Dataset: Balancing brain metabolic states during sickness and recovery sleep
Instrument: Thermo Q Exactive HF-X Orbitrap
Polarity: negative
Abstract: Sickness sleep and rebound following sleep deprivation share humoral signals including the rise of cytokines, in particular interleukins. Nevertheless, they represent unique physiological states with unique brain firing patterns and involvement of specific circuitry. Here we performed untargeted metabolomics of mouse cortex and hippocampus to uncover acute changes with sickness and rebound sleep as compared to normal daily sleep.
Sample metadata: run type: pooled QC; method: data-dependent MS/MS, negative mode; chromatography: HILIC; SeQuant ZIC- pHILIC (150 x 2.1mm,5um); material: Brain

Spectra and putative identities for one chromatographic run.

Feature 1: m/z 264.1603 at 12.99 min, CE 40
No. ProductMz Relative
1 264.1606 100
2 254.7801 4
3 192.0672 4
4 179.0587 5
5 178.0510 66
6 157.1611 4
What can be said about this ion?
Likely formula C15H23NO3 ([M-H]-, ion C15H22NO3-).
Assigned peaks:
178.0510: C9H8NO3-
192.0672: C10H10NO3-
264.1606: C15H22NO3- (precursor)

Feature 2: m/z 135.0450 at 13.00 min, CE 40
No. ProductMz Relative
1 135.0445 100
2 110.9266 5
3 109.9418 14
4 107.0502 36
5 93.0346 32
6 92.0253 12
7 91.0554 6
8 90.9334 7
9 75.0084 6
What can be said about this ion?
Likely formula C8H8O2 ([M-H]-, ion C8H7O2-).
Possible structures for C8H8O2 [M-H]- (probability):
14% Phenylacetic acid, O=C(O)Cc1ccccc1
14% 2-Hydroxyacetophenone, O=C(CO)c1ccccc1
6% 2'-Hydroxyacetophenone, CC(=O)c1ccccc1O
4% 3-Hydroxyacetophenone, CC(=O)c1cccc(O)c1
3% Methyl benzoate, COC(=O)c1ccccc1
59% none of these
Assigned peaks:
91.0554: C7H7-
93.0346: C6H5O-
107.0502: C7H7O-
135.0445: C8H7O2- (precursor)

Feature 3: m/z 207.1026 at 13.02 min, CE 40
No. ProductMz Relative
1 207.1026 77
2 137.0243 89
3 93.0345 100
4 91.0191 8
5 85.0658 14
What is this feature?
Likely formula C12H16O3 ([M-H]-, ion C12H15O3-). Likely class: Benzene and substituted derivatives.
Possible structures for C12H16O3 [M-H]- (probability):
32% Isoamyl salicylate, CC(C)CCOC(=O)c1ccccc1O
21% Amyl salicylate, CCCCCOC(=O)c1ccccc1O
4% 2-methylbutyl 2-hydroxybenzoate, CCC(C)COC(=O)c1ccccc1O
43% none of these
Assigned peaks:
85.0658: C5H9O-
93.0345: C6H5O-
137.0243: C7H5O3-
207.1026: C12H15O3- (precursor)

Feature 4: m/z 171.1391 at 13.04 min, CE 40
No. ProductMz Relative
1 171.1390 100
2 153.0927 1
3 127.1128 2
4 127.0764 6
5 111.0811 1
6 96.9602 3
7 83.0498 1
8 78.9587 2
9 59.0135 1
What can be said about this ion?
Likely formula C10H20O2 ([M-H]-, ion C10H19O2-).
Assigned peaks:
59.0135: C2H3O2-
83.0498: C5H7O-
111.0811: C7H11O-
127.0764: C7H11O2-
127.1128: C8H15O-
171.1390: C10H19O2- (precursor)

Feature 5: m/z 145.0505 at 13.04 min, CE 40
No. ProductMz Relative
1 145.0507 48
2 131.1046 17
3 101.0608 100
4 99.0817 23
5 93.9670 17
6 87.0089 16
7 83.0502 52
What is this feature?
Composition C6H9O4-; not identified further. Likely class: Fatty Acyls.
Assigned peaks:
83.0502: C5H7O-
87.0089: C3H3O3-
101.0608: C5H9O2-
145.0507: C6H9O4- (precursor)

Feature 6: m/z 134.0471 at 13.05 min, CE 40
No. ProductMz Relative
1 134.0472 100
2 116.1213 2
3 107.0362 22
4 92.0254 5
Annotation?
Composition C5H4N5-; not identified further.
Assigned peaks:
92.0254: C4H2N3-
107.0362: C4H3N4-
134.0472: C5H4N5- (precursor)

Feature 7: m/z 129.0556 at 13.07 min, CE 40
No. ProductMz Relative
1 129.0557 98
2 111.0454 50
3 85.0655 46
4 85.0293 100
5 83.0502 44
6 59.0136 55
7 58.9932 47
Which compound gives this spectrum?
Composition C6H9O3-; not identified further.
Assigned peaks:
59.0136: C2H3O2-
83.0502: C5H7O-
85.0293: C4H5O2-
85.0655: C5H9O-
111.0454: C6H7O2-
129.0557: C6H9O3- (precursor)

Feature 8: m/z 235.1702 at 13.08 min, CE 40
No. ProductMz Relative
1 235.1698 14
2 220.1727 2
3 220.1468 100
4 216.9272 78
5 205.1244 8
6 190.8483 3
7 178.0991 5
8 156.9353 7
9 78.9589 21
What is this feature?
Likely formula C15H24O2 ([M-H]-, ion C15H23O2-).
Possible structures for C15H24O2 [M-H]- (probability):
41% 2,6-di-tert-butyl-4-methoxyphenol, COc1cc(C(C)(C)C)c(O)c(C(C)(C)C)c1
17% 2,5-Di-tert-butyl-4-methoxyphenol, COc1cc(C(C)(C)C)c(O)cc1C(C)(C)C
42% none of these
Assigned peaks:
220.1468: C14H20O2-•
235.1698: C15H23O2- (precursor)

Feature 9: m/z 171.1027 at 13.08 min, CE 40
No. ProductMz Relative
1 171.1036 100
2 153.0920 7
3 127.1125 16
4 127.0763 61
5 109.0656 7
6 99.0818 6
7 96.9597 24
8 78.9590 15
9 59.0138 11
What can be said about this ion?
Composition C9H15O3-; not identified further.
Assigned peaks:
59.0138: C2H3O2-
99.0818: C6H11O-
109.0656: C7H9O-
127.0763: C7H11O2-
127.1125: C8H15O-
153.0920: C9H13O2-
171.1036: C9H15O3- (precursor)

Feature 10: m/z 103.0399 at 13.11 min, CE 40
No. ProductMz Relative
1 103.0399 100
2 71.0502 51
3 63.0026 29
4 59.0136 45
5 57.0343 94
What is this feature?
Composition C4H7O3-; not identified further.
Assigned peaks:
57.0343: C3H5O-
59.0136: C2H3O2-
103.0399: C4H7O3- (precursor)

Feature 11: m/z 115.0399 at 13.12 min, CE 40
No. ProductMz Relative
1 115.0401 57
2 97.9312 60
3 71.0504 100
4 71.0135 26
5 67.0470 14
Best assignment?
Likely formula C5H8O3 ([M-H]-, ion C5H7O3-).
Possible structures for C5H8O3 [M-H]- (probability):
21% Levulinic acid, CC(=O)CCC(=O)O
6% 3-Oxopentanoic acid, CCC(=O)CC(=O)O
5% 5-oxopentanoate, O=CCCCC(=O)O
68% none of these
Assigned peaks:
71.0135: C3H3O2-
71.0504: C4H7O-
115.0401: C5H7O3- (precursor)

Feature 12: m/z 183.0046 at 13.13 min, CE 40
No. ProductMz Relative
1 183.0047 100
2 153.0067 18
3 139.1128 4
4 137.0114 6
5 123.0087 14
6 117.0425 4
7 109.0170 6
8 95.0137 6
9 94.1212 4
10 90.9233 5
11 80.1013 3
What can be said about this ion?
Tentative: 2,4-Dinitrophenol (C6H4N2O5, [M-H]-), O=[N+]([O-])c1ccc(O)c([N+](=O)[O-])c1, or a close isomer.
Assigned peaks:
95.0137: C5H3O2-
109.0170: C5H3NO2-•
183.0047: C6H3N2O5- (precursor)

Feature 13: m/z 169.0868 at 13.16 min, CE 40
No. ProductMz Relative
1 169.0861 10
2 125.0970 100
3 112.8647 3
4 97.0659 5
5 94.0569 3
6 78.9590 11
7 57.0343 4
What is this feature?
Likely formula C9H14O3 ([M-H]-, ion C9H13O3-).
Assigned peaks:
57.0343: C3H5O-
97.0659: C6H9O-
125.0970: C8H13O-
169.0861: C9H13O3- (precursor)

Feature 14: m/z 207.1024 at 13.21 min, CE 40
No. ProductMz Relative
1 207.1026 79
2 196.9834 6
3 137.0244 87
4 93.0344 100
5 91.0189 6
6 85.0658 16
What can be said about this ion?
Likely formula C12H16O3 ([M-H]-, ion C12H15O3-).
Possible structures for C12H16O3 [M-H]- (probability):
32% Isoamyl salicylate, CC(C)CCOC(=O)c1ccccc1O
21% Amyl salicylate, CCCCCOC(=O)c1ccccc1O
4% 2-methylbutyl 2-hydroxybenzoate, CCC(C)COC(=O)c1ccccc1O
43% none of these
Assigned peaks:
85.0658: C5H9O-
93.0344: C6H5O-
137.0244: C7H5O3-
207.1026: C12H15O3- (precursor)

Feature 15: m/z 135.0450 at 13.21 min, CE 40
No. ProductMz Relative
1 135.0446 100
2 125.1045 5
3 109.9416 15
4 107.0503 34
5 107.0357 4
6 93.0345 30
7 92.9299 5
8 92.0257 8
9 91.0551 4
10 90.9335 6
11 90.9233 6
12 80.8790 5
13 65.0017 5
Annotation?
Likely formula C8H8O2 ([M-H]-, ion C8H7O2-). Likely class: Benzene and substituted derivatives.
Possible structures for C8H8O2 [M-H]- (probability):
14% Phenylacetic acid, O=C(O)Cc1ccccc1
14% 2-Hydroxyacetophenone, O=C(CO)c1ccccc1
6% 2'-Hydroxyacetophenone, CC(=O)c1ccccc1O
4% 3-Hydroxyacetophenone, CC(=O)c1cccc(O)c1
3% Methyl benzoate, COC(=O)c1ccccc1
59% none of these
Assigned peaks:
91.0551: C7H7-
93.0345: C6H5O-
107.0503: C7H7O-
135.0446: C8H7O2- (precursor)

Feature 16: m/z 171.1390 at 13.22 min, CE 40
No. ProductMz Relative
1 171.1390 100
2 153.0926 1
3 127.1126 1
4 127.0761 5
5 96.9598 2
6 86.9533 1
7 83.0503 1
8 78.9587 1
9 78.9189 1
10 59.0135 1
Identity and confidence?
Likely formula C10H20O2 ([M-H]-, ion C10H19O2-).
Assigned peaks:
59.0135: C2H3O2-
83.0503: C5H7O-
127.0761: C7H11O2-
127.1126: C8H15O-
171.1390: C10H19O2- (precursor)

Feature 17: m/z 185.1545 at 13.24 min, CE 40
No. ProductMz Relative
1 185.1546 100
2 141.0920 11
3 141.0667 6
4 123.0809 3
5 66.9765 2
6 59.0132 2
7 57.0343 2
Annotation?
Likely formula C11H22O2 ([M-H]-, ion C11H21O2-). Likely class: Fatty Acyls.
Assigned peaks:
57.0343: C3H5O-
59.0132: C2H3O2-
123.0809: C8H11O-
141.0920: C8H13O2-
185.1546: C11H21O2- (precursor)

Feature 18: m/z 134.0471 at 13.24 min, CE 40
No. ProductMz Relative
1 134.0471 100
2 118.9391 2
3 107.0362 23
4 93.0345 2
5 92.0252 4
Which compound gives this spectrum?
Composition C5H4N5-; not identified further.
Assigned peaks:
92.0252: C4H2N3-
107.0362: C4H3N4-
134.0471: C5H4N5- (precursor)

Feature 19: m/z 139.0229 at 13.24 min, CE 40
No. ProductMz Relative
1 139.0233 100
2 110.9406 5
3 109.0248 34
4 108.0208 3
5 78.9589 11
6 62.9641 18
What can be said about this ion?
Not annotated.

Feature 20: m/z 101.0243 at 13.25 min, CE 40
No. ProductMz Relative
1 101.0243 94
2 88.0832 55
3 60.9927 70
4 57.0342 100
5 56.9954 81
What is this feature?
Composition C4H5O3-; not identified further.
Assigned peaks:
57.0342: C3H5O-
60.9927: CHO3-
101.0243: C4H5O3- (precursor)
